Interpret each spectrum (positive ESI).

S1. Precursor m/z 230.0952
ms2 = [(58.0655,2),(60.0812,31,"C3H10N+ protonated trimethylamine"),(69.0576,3),(86.0060,2,"C3H4NS+"),(100.0214,3,"C4H6NS+"),(127.0324,100,"C5H7N2S+"),(186.1059,48,"C8H16N3S+"),(230.0947,70,"C9H16N3O2S+ (precursor)")]
-> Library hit: Ergothioneine; C9H15N3O2S; [M+H]+; C[N+](C)(C)C(Cc1c[nH]c(=S)[nH]1)C(=O)[O-]. Class: Organic acids and derivatives / Carboxylic acids and derivatives. Retention 35 s.

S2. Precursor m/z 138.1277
ms2 = [(58.0656,1),(79.0544,1),(81.0702,1),(82.0652,1,"C5H8N+"),(93.0700,4,"C7H9+"),(94.0652,1,"C6H8N+"),(96.0441,1),(96.0807,2,"C6H10N+"),(105.0697,1),(110.0602,1),(119.9882,1),(121.1012,28,"C9H13+"),(128.9508,1),(138.1277,100,"C9H16N+ (precursor)")]
-> The ion is C9H16N+. Retention 36 s.

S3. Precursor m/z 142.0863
ms2 = [(56.0500,4,"C3H6N+"),(57.0340,7,"C3H5O+"),(69.0702,3,"C5H9+"),(81.0700,6,"C6H9+"),(82.0653,4,"C5H8N+"),(86.0601,5,"C4H8NO+"),(96.0807,23,"C6H10N+"),(97.0647,5,"C6H9O+"),(98.0964,6,"C6H12N+"),(99.0440,6,"C5H7O2+"),(99.0804,23,"C6H11O+"),(100.0756,17,"C5H10NO+"),(101.0250,7),(113.9636,5),(114.0913,14,"C6H12NO+"),(124.0756,11,"C7H10NO+"),(125.0596,26,"C7H9O2+"),(142.0862,100,"C7H12NO2+ (precursor)")]
-> The ion is C7H12NO2+. Retention 38 s.

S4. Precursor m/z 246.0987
ms2 = [(133.0760,7,"C8H9N2+"),(144.0441,3,"C9H6NO+"),(158.0714,7,"C9H8N3+"),(159.0556,7,"C9H7N2O+"),(161.0713,3,"C9H9N2O+"),(165.0662,6,"C8H9N2O2+"),(175.0499,2,"C9H7N2O2+"),(176.0813,7,"C9H10N3O+"),(186.0658,9,"C10H8N3O+"),(187.0501,44,"C10H7N2O2+"),(193.0605,24),(201.0763,3,"C10H9N4O+"),(203.0924,32,"C10H11N4O+"),(204.9689,2),(217.0719,48,"C10H9N4O2+"),(222.9789,11),(229.0720,37,"C11H9N4O2+"),(246.0982,100,"C11H12N5O2+ (precursor)")]
-> C11H12N5O2+; most likely C11H11N5O2 as [M+H]+. No structure assigned. Retention 39 s.
Structure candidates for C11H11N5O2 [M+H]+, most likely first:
- N=C1NC(=O)C(=C2CCNC(=O)c3[nH]ccc32)N1: 50%
- NC1=NC(=C2CNC(=O)c3[nH]ccc3C2)C(=O)N1: 6%
- not listed: 44%

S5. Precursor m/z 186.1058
ms2 = [(58.0655,6,"C3H8N+"),(60.0812,20,"C3H10N+"),(69.0700,4,"C5H9+"),(72.0808,2),(86.0966,2),(118.0860,2),(126.0545,4),(126.0910,2),(127.0324,63,"C5H7N2S+"),(127.0750,4),(137.9969,5),(141.0476,2),(141.0908,2),(156.0069,3),(162.9933,3),(165.9925,5),(168.1015,3),(186.1055,100,"C8H16N3S+ (precursor)")]
-> The ion is C8H16N3S+. Retention 41 s.
Structure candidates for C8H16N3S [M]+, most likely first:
- C[N+](C)(C)CCc1c[nH]c(=S)[nH]1: 26%
- not listed: 74%

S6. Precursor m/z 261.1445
ms2 = [(69.0701,4),(84.0444,29,"C4H6NO+"),(86.0964,100,"C5H12N+"),(102.0549,2,"C4H8NO2+"),(130.0498,15,"C5H8NO3+"),(132.1018,53,"C6H14NO2+"),(170.1173,4,"C9H16NO2+"),(190.9887,3),(198.1122,13,"C10H16NO3+"),(218.9826,5),(219.9844,4),(233.0109,4),(242.9509,2),(244.1180,10,"C11H18NO5+"),(261.1448,6,"C11H21N2O5+ (precursor)")]
-> [M+H]+ of gamma-Glutamylleucine (C11H20N2O5); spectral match. CC(C)CC(NC(=O)CCC(N)C(=O)O)C(=O)O Stereochemistry is not determined. Belongs to Organic acids and derivatives / Carboxylic acids and derivatives. Retention 50 s.

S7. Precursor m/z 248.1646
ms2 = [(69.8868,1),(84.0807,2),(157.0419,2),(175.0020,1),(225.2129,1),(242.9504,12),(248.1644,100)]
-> Unknown. Retention 50 s.

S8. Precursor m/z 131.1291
ms2 = [(60.0560,37),(71.9296,9),(72.0810,100,"C4H10N+"),(72.9373,4),(85.0841,3),(89.9398,5),(90.9477,3),(97.0761,5),(100.0244,3),(103.0252,5),(107.0009,6),(107.9503,11),(108.0043,2),(114.1025,32,"C5H12N3+"),(125.0111,2),(125.9609,18),(128.9953,3),(131.1290,16,"C5H15N4+ (precursor)")]
-> The ion is C5H15N4+. This ion alone may not settle the call. Retention 51 s.

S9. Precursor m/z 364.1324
ms2 = [(60.0812,4,"C3H10N+"),(85.8824,2),(94.0111,2),(126.0246,5),(127.0324,4,"C5H7N2S+"),(157.0663,3),(185.0980,100),(186.1055,12,"C8H16N3S+"),(261.0688,6,"C13H13N2O2S+"),(320.1426,16,"C16H22N3O2S+"),(364.1343,4,"C17H22N3O4S+ (precursor)")]
-> C17H22N3O4S+; most likely C17H21N3O4S as [M+H]+. No structure assigned. Retention 52 s.
Structure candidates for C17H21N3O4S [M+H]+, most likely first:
- C[N+](C)(C)C(Cc1cnc(SC(C(=O)O)c2ccccc2)[nH]1)C(=O)[O-] (in silico): 18%
- not listed: 82%

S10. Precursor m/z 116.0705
ms2 = [(70.0654,100,"C4H8N+"),(71.0605,4),(74.9377,12),(92.9481,10),(116.0705,23,"C5H10NO2+ (precursor)")]
-> The ion is C5H10NO2+. Likely class: Carboxylic acids and derivatives. May be an in-source fragment. Retention 55 s.

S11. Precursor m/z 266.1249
ms2 = [(99.0438,3),(117.0545,8,"C5H9O3+"),(150.0774,100,"C6H8N5+"),(219.9844,7),(242.9498,2)]
-> C11H16N5O3+; most likely C11H15N5O3 as [M+H]+. No structure assigned. Retention 56 s.
Structure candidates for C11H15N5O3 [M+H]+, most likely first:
- N6-Methyl-deoxyadenosine, CNc1ncnc2c1ncn2C1CC(O)C(CO)O1: 22%
- not listed: 78%

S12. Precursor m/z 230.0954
ms2 = [(58.0655,2),(60.0812,31,"C3H10N+"),(68.0497,2),(69.0576,3),(70.0654,7),(71.0687,4),(86.0060,2,"C3H4NS+"),(86.0965,35),(87.0997,26),(116.0705,57),(117.0738,41),(127.0323,100,"C5H7N2S+"),(171.0222,2,"C6H7N2O2S+"),(186.1057,50,"C8H16N3S+"),(230.0946,45,"C9H16N3O2S+ (precursor)")]
-> Tentative: Ergothioneine (C9H15N3O2S, [M+H]+), C[N+](C)(C)C(Cc1c[nH]c(=S)[nH]1)C(=O)[O-], or a close isomer. Class: Carboxylic acids and derivatives. Retention 58 s.

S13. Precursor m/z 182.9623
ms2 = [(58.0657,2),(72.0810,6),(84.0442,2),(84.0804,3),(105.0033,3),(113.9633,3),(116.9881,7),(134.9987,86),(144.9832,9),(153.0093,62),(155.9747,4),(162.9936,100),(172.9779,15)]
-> Not annotated. Retention 59 s.

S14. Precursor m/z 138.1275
ms2 = [(55.9348,3),(67.0545,1),(79.0542,1,"C6H7+"),(81.0696,1),(82.0652,2,"C5H8N+"),(93.0698,3,"C7H9+"),(94.0652,1,"C6H8N+"),(95.0601,1),(96.0443,2),(96.0807,2,"C6H10N+"),(110.0600,1),(110.0965,1),(114.9705,1),(119.9876,1),(121.1010,25,"C9H13+"),(128.9508,3),(133.0341,1),(138.1275,100,"C9H16N+ (precursor)")]
-> The ion is C9H16N+. Retention 60 s.

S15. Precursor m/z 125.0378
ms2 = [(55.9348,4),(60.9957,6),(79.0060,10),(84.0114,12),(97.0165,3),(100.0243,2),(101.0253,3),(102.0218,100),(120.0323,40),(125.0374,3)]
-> No annotation. Retention 61 s.

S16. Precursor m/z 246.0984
ms2 = [(60.0811,3),(133.0760,8,"C8H9N2+"),(144.0442,3,"C9H6NO+"),(158.0711,6,"C9H8N3+"),(159.0549,5,"C9H7N2O+"),(161.0709,4,"C9H9N2O+"),(165.0657,4,"C8H9N2O2+"),(175.0971,2,"C9H11N4+"),(176.0818,5,"C9H10N3O+"),(178.1073,7),(186.0658,5,"C10H8N3O+"),(187.0499,40,"C10H7N2O2+"),(193.0604,20),(201.0768,2,"C10H9N4O+"),(203.0925,33,"C10H11N4O+"),(217.0719,38,"C10H9N4O2+"),(229.0718,37,"C11H9N4O2+"),(246.0982,100,"C11H12N5O2+ (precursor)")]
-> C11H12N5O2+; most likely C11H11N5O2 as [M+H]+. No structure assigned. Retention 61 s.
Structure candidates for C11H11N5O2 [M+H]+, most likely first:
- N=C1NC(=O)C(=C2CCNC(=O)c3[nH]ccc32)N1: 50%
- NC1=NC(=C2CNC(=O)c3[nH]ccc3C2)C(=O)N1: 6%
- not listed: 44%

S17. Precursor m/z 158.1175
ms2 = [(72.0810,2),(82.0652,3),(112.1119,16,"C7H14N+"),(140.1068,100,"C8H14NO+"),(158.1174,36,"C8H16NO2+ (precursor)")]
-> C8H16NO2+; most likely C8H15NO2 as [M+H]+. No structure assigned. Retention 62 s.
Structure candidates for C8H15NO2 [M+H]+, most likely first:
- 1-[(2S)-2-hydroxypropyl]piperidin-2-one, CC(O)CN1CCCCC1=O: 10%
- not listed: 90%

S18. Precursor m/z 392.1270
ms2 = [(60.0810,4,"C3H10N+"),(86.0963,3),(126.0244,11,"C5H6N2S+•"),(127.0323,6,"C5H7N2S+"),(149.0226,3),(166.0525,2),(184.0899,6,"C8H14N3S+"),(185.0978,100),(186.1061,4),(200.2053,2),(227.0634,14,"C13H11N2S+"),(286.1367,3),(288.2812,2),(289.0639,7,"C14H13N2O3S+"),(348.1375,10,"C17H22N3O3S+"),(383.1419,3),(392.1285,6,"C18H22N3O5S+ (precursor)")]
-> Level 4: C18H21N3O5S | [M+H]+. Retention 62 s.

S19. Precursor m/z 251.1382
ms2 = [(82.0651,4,"C5H8N+"),(96.0806,8,"C6H10N+"),(97.0884,3),(98.0961,2,"C6H12N+"),(100.0757,3,"C5H10NO+"),(124.0757,19,"C7H10NO+"),(128.0702,5,"C6H10NO2+"),(162.1276,4,"C11H16N+"),(172.1113,2,"C12H14N+"),(179.1538,12,"C11H19N2+"),(189.1385,4,"C12H17N2+"),(190.1221,8,"C12H16NO+"),(202.2304,2),(205.1331,23,"C12H17N2O+"),(207.1485,3,"C12H19N2O+"),(223.1430,4),(242.9607,2),(251.1389,100,"C13H19N2O3+ (precursor)")]
-> The ion is C13H19N2O3+. Retention 64 s.

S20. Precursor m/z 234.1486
ms2 = [(50.9074,1),(58.0655,10,"C3H8N+"),(60.0812,5,"C3H10N+"),(97.9183,1),(107.0486,1,"C7H7O+"),(129.0697,11,"C10H9+"),(131.0853,1,"C10H11+"),(146.0955,1,"C10H12N+"),(157.0648,6,"C11H9O+"),(175.0751,2,"C11H11O2+"),(188.1431,2,"C13H18N+"),(210.9520,2),(211.9709,1),(216.1387,1,"C14H18NO+"),(234.1484,100,"C14H20NO2+ (precursor)")]
-> The ion is C14H20NO2+. Retention 65 s.

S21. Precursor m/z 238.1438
ms2 = [(86.0599,2,"C4H8NO+"),(93.0698,3,"C7H9+"),(107.0855,9,"C8H11+"),(108.0807,3,"C7H10N+"),(117.0701,3,"C9H9+"),(132.0805,2,"C9H10N+"),(134.0963,12,"C9H12N+"),(135.1039,20,"C9H13N+•"),(136.1119,9,"C9H14N+"),(148.1120,6,"C10H14N+"),(166.1221,2,"C10H16NO+"),(175.1355,8,"C12H17N+•"),(176.1431,16,"C12H18N+"),(192.1383,7,"C12H18NO+"),(193.1463,5,"C12H19NO+•"),(194.1537,40,"C12H20NO+"),(220.1330,16,"C13H18NO2+"),(238.1433,100,"C13H20NO3+ (precursor)")]
-> C13H20NO3+; most likely C13H19NO3 as [M+H]+. No structure assigned. Retention 70 s.

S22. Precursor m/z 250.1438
ms2 = [(54.0463,1),(57.0263,1),(86.0600,4,"C4H8NO+"),(100.0755,22,"C5H10NO+"),(105.0698,6,"C8H9+"),(119.0850,2,"C9H11+"),(126.0139,2),(206.1174,2,"C12H16NO2+"),(206.9237,2),(250.1436,100,"C14H20NO3+ (precursor)")]
-> The ion is C14H20NO3+. Retention 73 s.

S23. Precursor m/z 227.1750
ms2 = [(55.0547,4),(69.8928,2),(70.0656,2),(79.8783,3),(83.0855,6,"C6H11+"),(86.0964,84,"C5H12N+"),(100.1120,100,"C6H14N+"),(152.0112,3),(156.1017,7,"C8H14NO2+"),(158.1175,8,"C8H16NO2+"),(199.1797,5,"C11H23N2O+"),(209.1644,31,"C12H21N2O+"),(221.9835,4),(227.1753,59,"C12H23N2O2+ (precursor)")]
-> The ion is C12H23N2O2+. Retention 73 s.

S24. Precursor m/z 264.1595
ms2 = [(83.0671,2),(86.0600,5,"C4H8NO+"),(90.8749,2),(119.0838,3),(133.1018,5,"C10H13+"),(159.0800,12,"C11H11O+"),(168.8660,3),(183.1601,3),(205.0860,3,"C12H13O3+"),(258.3148,3),(264.1592,100,"C15H22NO3+ (precursor)")]
-> The ion is C15H22NO3+. Retention 76 s.

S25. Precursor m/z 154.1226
ms2 = [(53.9478,1),(58.0654,2,"C3H8N+"),(72.0809,2,"C4H10N+"),(72.9109,1),(83.0493,3,"C5H7O+"),(84.0810,2,"C5H10N+"),(95.0601,2),(96.0807,3,"C6H10N+"),(98.0601,7,"C5H8NO+"),(102.0218,2),(107.0005,2),(108.0807,4,"C7H10N+"),(126.0915,9,"C7H12NO+"),(126.1277,5,"C8H16N+"),(130.0165,4),(131.0195,5),(136.0760,3),(154.1225,100,"C9H16NO+ (precursor)")]
-> The ion is C9H16NO+. Retention 77 s.

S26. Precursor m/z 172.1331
ms2 = [(58.0656,2,"C3H8N+"),(70.0654,2,"C4H8N+"),(72.0911,1),(74.0601,4,"C3H8NO+"),(89.9393,1),(96.0807,21,"C6H10N+"),(97.0885,2),(110.0963,5,"C7H12N+"),(111.1043,4),(112.0756,3,"C6H10NO+"),(114.0910,2,"C6H12NO+"),(125.9606,3),(130.9662,3),(136.1115,3,"C9H14N+"),(148.9769,11),(154.1225,49,"C9H16NO+"),(162.0549,6),(172.1330,100,"C9H18NO2+ (precursor)")]
-> C9H18NO2+; most likely C9H17NO2 as [M+H]+. No structure assigned. Retention 77 s.

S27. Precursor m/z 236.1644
ms2 = [(58.0655,1,"C3H8N+"),(60.0812,2,"C3H10N+"),(84.9600,1),(86.0601,2,"C4H8NO+"),(91.0541,3,"C7H7+"),(93.0699,2,"C7H9+"),(100.0756,11,"C5H10NO+"),(105.0698,2,"C8H9+"),(117.0701,2,"C9H9+"),(154.0857,1,"C8H12NO2+"),(159.1456,1),(190.1220,2,"C12H16NO+"),(192.1018,1,"C11H14NO2+"),(217.9522,1),(236.1644,100,"C14H22NO2+ (precursor)")]
-> The ion is C14H22NO2+. Retention 80 s.

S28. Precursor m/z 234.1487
ms2 = [(54.0597,1),(58.0656,11,"C3H8N+"),(60.0811,8,"C3H10N+"),(71.0604,2),(73.0492,1),(100.0033,1),(107.0491,2,"C7H7O+"),(123.0389,1),(129.0697,19,"C10H9+"),(131.0855,2,"C10H11+"),(136.0759,3,"C8H10NO+"),(146.0964,2,"C10H12N+"),(157.0645,9,"C11H9O+"),(175.0745,3,"C11H11O2+"),(188.1423,1,"C13H18N+"),(202.0978,8,"C13H14O2+•"),(210.9527,3),(234.1487,100,"C14H20NO2+ (precursor)")]
-> The ion is C14H20NO2+. Retention 87 s.

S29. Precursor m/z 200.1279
ms2 = [(58.0655,2),(70.0654,7,"C4H8N+"),(96.0807,4,"C6H10N+"),(97.0647,3),(98.0598,2),(99.0803,4),(107.0491,2),(114.0549,3),(115.0391,2),(125.0596,48,"C7H9O2+"),(126.0913,9,"C7H12NO+"),(126.1276,4,"C8H16N+"),(140.1069,11,"C8H14NO+"),(153.1146,3),(154.1225,21,"C9H16NO+"),(172.1330,8,"C9H18NO2+"),(182.1174,100,"C10H16NO2+"),(200.1279,26,"C10H18NO3+ (precursor)")]
-> The ion is C10H18NO3+. Retention 88 s.

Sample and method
Source given for the study: environmental samples
Mass spectrometer: Q Exactive
Method: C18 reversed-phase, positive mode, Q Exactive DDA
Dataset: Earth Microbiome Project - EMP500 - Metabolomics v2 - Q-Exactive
